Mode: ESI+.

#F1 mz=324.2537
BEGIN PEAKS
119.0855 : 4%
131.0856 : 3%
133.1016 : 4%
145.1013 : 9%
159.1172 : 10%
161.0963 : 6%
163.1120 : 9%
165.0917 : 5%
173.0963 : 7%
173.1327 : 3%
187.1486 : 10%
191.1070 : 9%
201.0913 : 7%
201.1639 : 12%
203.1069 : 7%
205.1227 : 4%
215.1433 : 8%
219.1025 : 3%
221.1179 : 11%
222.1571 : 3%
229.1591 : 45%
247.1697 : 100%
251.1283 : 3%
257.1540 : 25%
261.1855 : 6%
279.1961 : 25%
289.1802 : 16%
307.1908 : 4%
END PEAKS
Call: Ion formula C19H34NO3+; adduct and structure open. It comes off at 615 s.
Peaks:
- 279.1961 = C17H27O3+
- 261.1855 = C17H25O2+
- 247.1697 = C16H23O2+
- 229.1591 = C16H21O+
- 173.0963 = C12H13O+
- 165.0917 = C10H13O2+
- 163.1120 = C11H15O+
- 161.0963 = C11H13O+
- 159.1172 = C12H15+
- 145.1013 = C11H13+
- 133.1016 = C10H13+

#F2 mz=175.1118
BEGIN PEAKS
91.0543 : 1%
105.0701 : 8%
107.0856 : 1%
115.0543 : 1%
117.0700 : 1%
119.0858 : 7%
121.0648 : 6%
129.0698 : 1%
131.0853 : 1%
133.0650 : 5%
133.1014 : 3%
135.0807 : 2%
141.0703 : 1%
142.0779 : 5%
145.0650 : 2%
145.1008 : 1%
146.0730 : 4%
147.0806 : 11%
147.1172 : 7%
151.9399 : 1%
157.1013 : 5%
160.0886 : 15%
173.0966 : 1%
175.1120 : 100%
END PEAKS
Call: Ion formula C12H15O+; adduct and structure open. It comes off at 617 s.
Peaks:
- 175.1120 = precursor
- 160.0886 = C11H12O+•
- 157.1013 = C12H13+
- 147.1172 = C11H15+
- 147.0806 = C10H11O+
- 146.0730 = C10H10O+•
- 145.0650 = C10H9O+
- 142.0779 = C11H10+•
- 135.0807 = C9H11O+
- 133.1014 = C10H13+
- 133.0650 = C9H9O+
- 131.0853 = C10H11+
- 129.0698 = C10H9+
- 121.0648 = C8H9O+
- 119.0858 = C9H11+
- 117.0700 = C9H9+
- 115.0543 = C9H7+
- 107.0856 = C8H11+
- 105.0701 = C8H9+
- 91.0543 = C7H7+

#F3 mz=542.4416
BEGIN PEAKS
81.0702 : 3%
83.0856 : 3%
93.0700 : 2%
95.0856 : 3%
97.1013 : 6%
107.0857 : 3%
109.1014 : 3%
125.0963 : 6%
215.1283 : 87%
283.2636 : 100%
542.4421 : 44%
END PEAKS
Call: Ion formula probably C31H60NO6+. It comes off at 619 s.
Peaks:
- 542.4421 = precursor
- 283.2636 = C18H35O2+
- 215.1283 = C11H19O4+
- 125.0963 = C8H13O+
- 97.1013 = C7H13+
Possible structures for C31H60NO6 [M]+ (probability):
- CCCCCCCCCCCCCCCC(=O)OCC[N+](C)(C)CCOC(=O)CCCCCCCC(=O)O (in silico): 0.15
- something else: 0.85

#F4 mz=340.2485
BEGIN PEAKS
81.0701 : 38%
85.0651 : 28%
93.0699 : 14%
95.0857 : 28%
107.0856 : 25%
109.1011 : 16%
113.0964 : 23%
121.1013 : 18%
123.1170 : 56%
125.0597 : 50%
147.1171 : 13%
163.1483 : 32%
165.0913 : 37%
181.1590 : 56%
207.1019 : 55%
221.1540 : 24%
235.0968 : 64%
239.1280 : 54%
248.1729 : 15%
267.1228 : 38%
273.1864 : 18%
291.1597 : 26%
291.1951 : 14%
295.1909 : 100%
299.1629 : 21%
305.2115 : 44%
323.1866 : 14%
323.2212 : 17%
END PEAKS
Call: C19H34NO4+; most likely C19H30O4 as [M+NH4]+. No structure assigned. It comes off at 620 s.
Peaks:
- 323.2212 = C19H31O4+
- 305.2115 = C19H29O3+
- 295.1909 = C17H27O4+
- 291.1951 = C18H27O3+
- 239.1280 = C13H19O4+
- 221.1540 = C14H21O2+
- 181.1590 = C12H21O+
- 165.0913 = C10H13O2+
- 163.1483 = C12H19+
- 147.1171 = C11H15+
- 125.0597 = C7H9O2+
- 123.1170 = C9H15+
- 121.1013 = C9H13+
- 113.0964 = C7H13O+
- 109.1011 = C8H13+
- 107.0856 = C8H11+
- 95.0857 = C7H11+
- 93.0699 = C7H9+
- 85.0651 = C5H9O+
- 81.0701 = C6H9+

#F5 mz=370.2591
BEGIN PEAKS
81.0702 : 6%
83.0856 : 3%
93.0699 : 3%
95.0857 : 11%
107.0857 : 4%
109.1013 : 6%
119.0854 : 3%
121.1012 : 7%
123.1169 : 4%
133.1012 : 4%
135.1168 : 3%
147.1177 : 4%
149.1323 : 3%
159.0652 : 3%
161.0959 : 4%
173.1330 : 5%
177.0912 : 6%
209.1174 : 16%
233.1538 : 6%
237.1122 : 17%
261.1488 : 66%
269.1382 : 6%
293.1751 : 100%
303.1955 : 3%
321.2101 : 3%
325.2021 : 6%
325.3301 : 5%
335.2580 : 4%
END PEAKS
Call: C20H36NO5+; most likely C20H32O5 as [M+NH4]+. No structure assigned. It comes off at 626 s.
Peaks:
- 325.2021 = C18H29O5+
- 293.1751 = C17H25O4+
- 269.1382 = C14H21O5+
- 209.1174 = C12H17O3+
- 177.0912 = C11H13O2+
- 173.1330 = C13H17+
- 133.1012 = C10H13+
- 121.1012 = C9H13+
- 109.1013 = C8H13+
- 107.0857 = C8H11+
- 95.0857 = C7H11+
- 81.0702 = C6H9+

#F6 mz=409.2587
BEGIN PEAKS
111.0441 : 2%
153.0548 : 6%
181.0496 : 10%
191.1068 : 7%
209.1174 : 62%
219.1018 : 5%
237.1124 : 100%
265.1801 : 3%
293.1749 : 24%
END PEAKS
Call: Ion formula probably C23H37O6+. It comes off at 626 s.
Peaks:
- 293.1749 = C17H25O4+
- 237.1124 = C13H17O4+
- 219.1018 = C13H15O3+
- 209.1174 = C12H17O3+
- 191.1068 = C12H15O2+
- 181.0496 = C9H9O4+
- 153.0548 = C8H9O3+

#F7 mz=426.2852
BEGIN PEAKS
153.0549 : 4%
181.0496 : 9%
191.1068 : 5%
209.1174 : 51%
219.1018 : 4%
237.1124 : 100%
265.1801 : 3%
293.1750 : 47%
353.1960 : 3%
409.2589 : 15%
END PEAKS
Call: C23H40NO6+; most likely C23H36O6 as [M+NH4]+. No structure assigned. It comes off at 626 s.
Peaks:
- 409.2589 = C23H37O6+
- 293.1750 = C17H25O4+
- 237.1124 = C13H17O4+
- 219.1018 = C13H15O3+
- 209.1174 = C12H17O3+
- 191.1068 = C12H15O2+
- 181.0496 = C9H9O4+

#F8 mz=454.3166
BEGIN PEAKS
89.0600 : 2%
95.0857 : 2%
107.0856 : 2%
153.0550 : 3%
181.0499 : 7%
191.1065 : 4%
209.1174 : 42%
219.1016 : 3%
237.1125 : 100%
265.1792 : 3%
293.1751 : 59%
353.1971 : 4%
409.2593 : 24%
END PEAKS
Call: C25H44NO6+; most likely C25H40O6 as [M+NH4]+. No structure assigned. It comes off at 627 s.
Peaks:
- 409.2593 = C23H37O6+
- 293.1751 = C17H25O4+
- 237.1125 = C13H17O4+
- 209.1174 = C12H17O3+
- 181.0499 = C9H9O4+

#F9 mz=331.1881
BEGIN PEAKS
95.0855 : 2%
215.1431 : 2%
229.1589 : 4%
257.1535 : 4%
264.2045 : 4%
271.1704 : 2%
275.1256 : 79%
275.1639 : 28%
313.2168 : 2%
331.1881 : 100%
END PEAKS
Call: Ion formula C18H28NaO4+; adduct and structure open. This ion alone may not settle the call. It comes off at 629 s.
Peaks:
- 331.1881 = precursor
- 275.1639 = C17H23O3+
- 275.1256 = C14H20NaO4+
- 257.1535 = C17H21O2+
- 229.1589 = C16H21O+

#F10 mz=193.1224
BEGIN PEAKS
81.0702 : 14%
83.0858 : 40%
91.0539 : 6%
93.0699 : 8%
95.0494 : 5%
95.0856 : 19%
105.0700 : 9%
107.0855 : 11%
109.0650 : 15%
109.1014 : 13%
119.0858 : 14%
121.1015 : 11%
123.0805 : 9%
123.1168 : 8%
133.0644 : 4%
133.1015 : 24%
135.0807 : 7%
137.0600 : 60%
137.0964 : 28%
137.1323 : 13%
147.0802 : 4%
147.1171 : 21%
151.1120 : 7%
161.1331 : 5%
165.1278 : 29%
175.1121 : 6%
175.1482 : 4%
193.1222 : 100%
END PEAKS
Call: Ion formula C12H17O2+; adduct and structure open. It comes off at 629 s.
Peaks:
- 193.1222 = precursor
- 175.1121 = C12H15O+
- 165.1278 = C11H17O+
- 151.1120 = C10H15O+
- 147.1171 = C11H15+
- 147.0802 = C10H11O+
- 137.1323 = C10H17+
- 137.0964 = C9H13O+
- 137.0600 = C8H9O2+
- 135.0807 = C9H11O+
- 133.1015 = C10H13+
- 133.0644 = C9H9O+
- 123.1168 = C9H15+
- 123.0805 = C8H11O+
- 121.1015 = C9H13+
- 119.0858 = C9H11+
- 109.1014 = C8H13+
- 109.0650 = C7H9O+
- 107.0855 = C8H11+
- 105.0700 = C8H9+
- 95.0856 = C7H11+
- 95.0494 = C6H7O+
- 93.0699 = C7H9+
- 91.0539 = C7H7+
- 83.0858 = C6H11+
- 81.0702 = C6H9+

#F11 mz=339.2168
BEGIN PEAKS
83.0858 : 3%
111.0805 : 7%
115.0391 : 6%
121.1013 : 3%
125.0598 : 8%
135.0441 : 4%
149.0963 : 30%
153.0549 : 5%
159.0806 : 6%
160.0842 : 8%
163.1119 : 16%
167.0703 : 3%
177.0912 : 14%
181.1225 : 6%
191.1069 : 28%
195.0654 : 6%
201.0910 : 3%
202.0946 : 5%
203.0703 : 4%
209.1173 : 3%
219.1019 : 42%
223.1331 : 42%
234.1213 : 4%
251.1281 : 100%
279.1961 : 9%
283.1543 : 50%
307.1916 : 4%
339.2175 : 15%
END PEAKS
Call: Ion formula C19H31O5+; adduct and structure open. It comes off at 631 s.
Peaks:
- 339.2175 = precursor
- 307.1916 = C18H27O4+
- 283.1543 = C15H23O5+
- 279.1961 = C17H27O3+
- 251.1281 = C14H19O4+
- 223.1331 = C13H19O3+
- 195.0654 = C10H11O4+
- 191.1069 = C12H15O2+
- 181.1225 = C11H17O2+
- 177.0912 = C11H13O2+
- 163.1119 = C11H15O+
- 159.0806 = C11H11O+
- 153.0549 = C8H9O3+
- 149.0963 = C10H13O+
- 125.0598 = C7H9O2+
- 115.0391 = C5H7O3+
- 111.0805 = C7H11O+

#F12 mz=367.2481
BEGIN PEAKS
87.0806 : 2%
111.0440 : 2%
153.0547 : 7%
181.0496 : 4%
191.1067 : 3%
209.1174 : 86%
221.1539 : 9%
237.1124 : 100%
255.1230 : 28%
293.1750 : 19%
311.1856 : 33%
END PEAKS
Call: Ion formula probably C21H35O5+. It comes off at 638 s.
Peaks:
- 311.1856 = C17H27O5+
- 293.1750 = C17H25O4+
- 255.1230 = C13H19O5+
- 237.1124 = C13H17O4+
- 221.1539 = C14H21O2+
- 209.1174 = C12H17O3+
- 153.0547 = C8H9O3+

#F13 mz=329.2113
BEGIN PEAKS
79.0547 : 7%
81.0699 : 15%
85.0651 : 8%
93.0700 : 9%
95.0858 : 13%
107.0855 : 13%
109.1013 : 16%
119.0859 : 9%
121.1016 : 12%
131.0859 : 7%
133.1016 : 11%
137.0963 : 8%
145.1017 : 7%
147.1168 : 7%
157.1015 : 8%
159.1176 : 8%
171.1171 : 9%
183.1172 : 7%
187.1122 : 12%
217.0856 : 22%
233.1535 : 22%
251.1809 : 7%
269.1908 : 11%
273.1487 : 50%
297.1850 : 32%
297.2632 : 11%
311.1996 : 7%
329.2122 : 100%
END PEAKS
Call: Ion formula C21H29O3+; adduct and structure open. It comes off at 640 s.
Peaks:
- 329.2122 = precursor
- 297.1850 = C20H25O2+
- 273.1487 = C17H21O3+
- 269.1908 = C19H25O+
- 233.1535 = C15H21O2+
- 217.0856 = C13H13O3+
- 187.1122 = C13H15O+
- 183.1172 = C14H15+
- 171.1171 = C13H15+
- 159.1176 = C12H15+
- 157.1015 = C12H13+
- 147.1168 = C11H15+
- 145.1017 = C11H13+
- 137.0963 = C9H13O+
- 133.1016 = C10H13+
- 131.0859 = C10H11+
- 121.1016 = C9H13+
- 119.0859 = C9H11+
- 109.1013 = C8H13+
- 107.0855 = C8H11+
- 95.0858 = C7H11+
- 93.0700 = C7H9+
- 85.0651 = C5H9O+
- 81.0699 = C6H9+
- 79.0547 = C6H7+

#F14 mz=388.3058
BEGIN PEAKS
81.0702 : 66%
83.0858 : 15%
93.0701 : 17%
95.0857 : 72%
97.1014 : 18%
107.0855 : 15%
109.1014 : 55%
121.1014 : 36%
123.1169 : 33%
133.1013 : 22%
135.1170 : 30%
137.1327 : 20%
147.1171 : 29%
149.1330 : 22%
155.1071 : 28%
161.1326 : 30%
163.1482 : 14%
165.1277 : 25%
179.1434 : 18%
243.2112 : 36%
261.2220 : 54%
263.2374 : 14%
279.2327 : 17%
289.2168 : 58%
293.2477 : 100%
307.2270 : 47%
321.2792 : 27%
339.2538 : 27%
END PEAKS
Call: Ion formula C21H42NO5+; adduct and structure open. It comes off at 644 s.
Peaks:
- 339.2538 = C20H35O4+
- 307.2270 = C19H31O3+
- 293.2477 = C19H33O2+
- 289.2168 = C19H29O2+
- 279.2327 = C18H31O2+
- 263.2374 = C18H31O+
- 261.2220 = C18H29O+
- 243.2112 = C18H27+
- 179.1434 = C12H19O+
- 165.1277 = C11H17O+
- 163.1482 = C12H19+
- 161.1326 = C12H17+
- 155.1071 = C9H15O2+
- 149.1330 = C11H17+
- 147.1171 = C11H15+
- 137.1327 = C10H17+
- 135.1170 = C10H15+
- 133.1013 = C10H13+
- 123.1169 = C9H15+
- 121.1014 = C9H13+
- 109.1014 = C8H13+
- 107.0855 = C8H11+
- 97.1014 = C7H13+
- 95.0857 = C7H11+
- 93.0701 = C7H9+
- 83.0858 = C6H11+
- 81.0702 = C6H9+

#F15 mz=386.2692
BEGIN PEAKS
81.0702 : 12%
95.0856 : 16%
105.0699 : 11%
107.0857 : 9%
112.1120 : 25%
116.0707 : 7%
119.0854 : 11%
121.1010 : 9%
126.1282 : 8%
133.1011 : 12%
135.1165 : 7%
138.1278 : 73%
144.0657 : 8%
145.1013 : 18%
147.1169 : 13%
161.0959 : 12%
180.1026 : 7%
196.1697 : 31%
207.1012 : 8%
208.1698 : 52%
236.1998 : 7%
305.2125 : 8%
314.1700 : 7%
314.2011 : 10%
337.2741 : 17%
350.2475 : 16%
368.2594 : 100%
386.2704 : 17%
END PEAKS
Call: Ion formula C24H36NO3+; adduct and structure open. It comes off at 650 s.
Peaks:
- 386.2704 = precursor
- 368.2594 = C24H34NO2+
- 350.2475 = C24H32NO+
- 305.2125 = C19H29O3+
- 208.1698 = C13H22NO+
- 207.1012 = C12H15O3+
- 196.1697 = C12H22NO+
- 180.1026 = C10H14NO2+
- 161.0959 = C11H13O+
- 147.1169 = C11H15+
- 145.1013 = C11H13+
- 144.0657 = C6H10NO3+
- 138.1278 = C9H16N+
- 135.1165 = C10H15+
- 133.1011 = C10H13+
- 126.1282 = C8H16N+
- 121.1010 = C9H13+
- 119.0854 = C9H11+
- 116.0707 = C5H10NO2+
- 112.1120 = C7H14N+
- 107.0857 = C8H11+
- 105.0699 = C8H9+
- 95.0856 = C7H11+
- 81.0702 = C6H9+

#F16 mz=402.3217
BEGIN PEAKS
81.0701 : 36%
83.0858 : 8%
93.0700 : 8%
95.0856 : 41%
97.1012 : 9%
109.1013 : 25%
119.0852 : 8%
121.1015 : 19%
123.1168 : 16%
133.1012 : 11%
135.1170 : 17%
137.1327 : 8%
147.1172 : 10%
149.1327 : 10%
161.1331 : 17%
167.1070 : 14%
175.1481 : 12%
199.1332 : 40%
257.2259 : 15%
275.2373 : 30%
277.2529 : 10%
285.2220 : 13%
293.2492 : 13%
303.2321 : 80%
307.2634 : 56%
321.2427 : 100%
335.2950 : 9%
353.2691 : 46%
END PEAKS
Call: C22H44NO5+; most likely C22H40O5 as [M+NH4]+. No structure assigned. It comes off at 652 s.
Peaks:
- 353.2691 = C21H37O4+
- 321.2427 = C20H33O3+
- 307.2634 = C20H35O2+
- 303.2321 = C20H31O2+
- 285.2220 = C20H29O+
- 277.2529 = C19H33O+
- 275.2373 = C19H31O+
- 257.2259 = C19H29+
- 199.1332 = C11H19O3+
- 175.1481 = C13H19+
- 167.1070 = C10H15O2+
- 161.1331 = C12H17+
- 149.1327 = C11H17+
- 147.1172 = C11H15+
- 137.1327 = C10H17+
- 135.1170 = C10H15+
- 133.1012 = C10H13+
- 123.1168 = C9H15+
- 121.1015 = C9H13+
- 119.0852 = C9H11+
- 109.1013 = C8H13+
- 97.1012 = C7H13+
- 95.0856 = C7H11+
- 93.0700 = C7H9+
- 83.0858 = C6H11+
- 81.0701 = C6H9+

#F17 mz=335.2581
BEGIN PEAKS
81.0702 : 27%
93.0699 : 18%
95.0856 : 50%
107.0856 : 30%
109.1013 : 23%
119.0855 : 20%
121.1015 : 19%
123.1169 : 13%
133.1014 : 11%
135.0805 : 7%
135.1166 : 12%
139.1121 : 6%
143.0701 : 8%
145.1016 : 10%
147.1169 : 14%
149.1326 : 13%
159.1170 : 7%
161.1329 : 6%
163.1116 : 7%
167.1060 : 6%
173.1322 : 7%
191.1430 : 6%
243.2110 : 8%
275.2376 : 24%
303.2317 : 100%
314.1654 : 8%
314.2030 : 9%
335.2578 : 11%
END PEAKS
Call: Ion formula C21H35O3+; adduct and structure open. It comes off at 657 s.
Peaks:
- 335.2578 = precursor
- 303.2317 = C20H31O2+
- 275.2376 = C19H31O+
- 243.2110 = C18H27+
- 191.1430 = C13H19O+
- 173.1322 = C13H17+
- 167.1060 = C10H15O2+
- 163.1116 = C11H15O+
- 161.1329 = C12H17+
- 159.1170 = C12H15+
- 149.1326 = C11H17+
- 147.1169 = C11H15+
- 145.1016 = C11H13+
- 143.0701 = C7H11O3+
- 139.1121 = C9H15O+
- 135.1166 = C10H15+
- 135.0805 = C9H11O+
- 133.1014 = C10H13+
- 123.1169 = C9H15+
- 121.1015 = C9H13+
- 119.0855 = C9H11+
- 109.1013 = C8H13+
- 107.0856 = C8H11+
- 95.0856 = C7H11+
- 93.0699 = C7H9+
- 81.0702 = C6H9+

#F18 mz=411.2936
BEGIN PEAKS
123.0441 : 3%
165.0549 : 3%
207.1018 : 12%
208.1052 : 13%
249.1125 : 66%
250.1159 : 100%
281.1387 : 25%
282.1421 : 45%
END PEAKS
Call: No confident match or formula. It comes off at 658 s.

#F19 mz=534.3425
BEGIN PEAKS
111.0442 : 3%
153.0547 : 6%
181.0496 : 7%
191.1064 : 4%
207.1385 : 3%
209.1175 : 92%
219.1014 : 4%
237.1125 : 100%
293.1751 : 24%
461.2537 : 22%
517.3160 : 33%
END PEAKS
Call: C30H48NO7+; most likely C30H44O7 as [M+NH4]+. No structure assigned. It comes off at 658 s.
Peaks:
- 517.3160 = C30H45O7+
- 461.2537 = C26H37O7+
- 293.1751 = C17H25O4+
- 237.1125 = C13H17O4+
- 209.1175 = C12H17O3+
- 191.1064 = C12H15O2+
- 181.0496 = C9H9O4+
- 153.0547 = C8H9O3+

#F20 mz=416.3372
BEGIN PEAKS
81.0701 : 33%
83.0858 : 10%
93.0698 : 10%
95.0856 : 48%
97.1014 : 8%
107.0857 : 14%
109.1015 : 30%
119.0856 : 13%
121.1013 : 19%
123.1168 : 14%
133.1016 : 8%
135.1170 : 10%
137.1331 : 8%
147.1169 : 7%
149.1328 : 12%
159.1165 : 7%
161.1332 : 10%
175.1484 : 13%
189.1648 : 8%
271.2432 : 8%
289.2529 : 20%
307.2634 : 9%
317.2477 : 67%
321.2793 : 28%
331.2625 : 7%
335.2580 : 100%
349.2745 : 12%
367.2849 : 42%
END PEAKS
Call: C23H46NO5+; most likely C23H42O5 as [M+NH4]+. No structure assigned. It comes off at 659 s.
Peaks:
- 367.2849 = C22H39O4+
- 349.2745 = C22H37O3+
- 335.2580 = C21H35O3+
- 321.2793 = C21H37O2+
- 317.2477 = C21H33O2+
- 307.2634 = C20H35O2+
- 289.2529 = C20H33O+
- 271.2432 = C20H31+
- 189.1648 = C14H21+
- 175.1484 = C13H19+
- 161.1332 = C12H17+
- 159.1165 = C12H15+
- 149.1328 = C11H17+
- 147.1169 = C11H15+
- 137.1331 = C10H17+
- 135.1170 = C10H15+
- 133.1016 = C10H13+
- 123.1168 = C9H15+
- 121.1013 = C9H13+
- 119.0856 = C9H11+
- 109.1015 = C8H13+
- 107.0857 = C8H11+
- 97.1014 = C7H13+
- 95.0856 = C7H11+
- 93.0698 = C7H9+
- 83.0858 = C6H11+
- 81.0701 = C6H9+

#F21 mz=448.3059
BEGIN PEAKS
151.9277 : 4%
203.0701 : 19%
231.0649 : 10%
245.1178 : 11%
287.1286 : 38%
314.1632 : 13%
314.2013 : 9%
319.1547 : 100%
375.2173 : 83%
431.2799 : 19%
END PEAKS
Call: Ion formula probably C26H42NO5+. It comes off at 660 s.
Peaks:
- 431.2799 = C26H39O5+
- 375.2173 = C22H31O5+
- 319.1547 = C18H23O5+
- 245.1178 = C15H17O3+
- 231.0649 = C13H11O4+
- 203.0701 = C12H11O3+

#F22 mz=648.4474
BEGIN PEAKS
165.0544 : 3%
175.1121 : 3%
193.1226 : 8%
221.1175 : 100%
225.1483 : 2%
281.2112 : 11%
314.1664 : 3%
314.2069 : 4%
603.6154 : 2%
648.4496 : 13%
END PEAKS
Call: No annotation. It comes off at 662 s.

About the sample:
Source given for the study: Ocean Environmental Samples
MS platform: Q Exactive
Run details: method: Q Exactive LC-MS
Title: 220420 PlumesBlooms EnvMetabOrbi
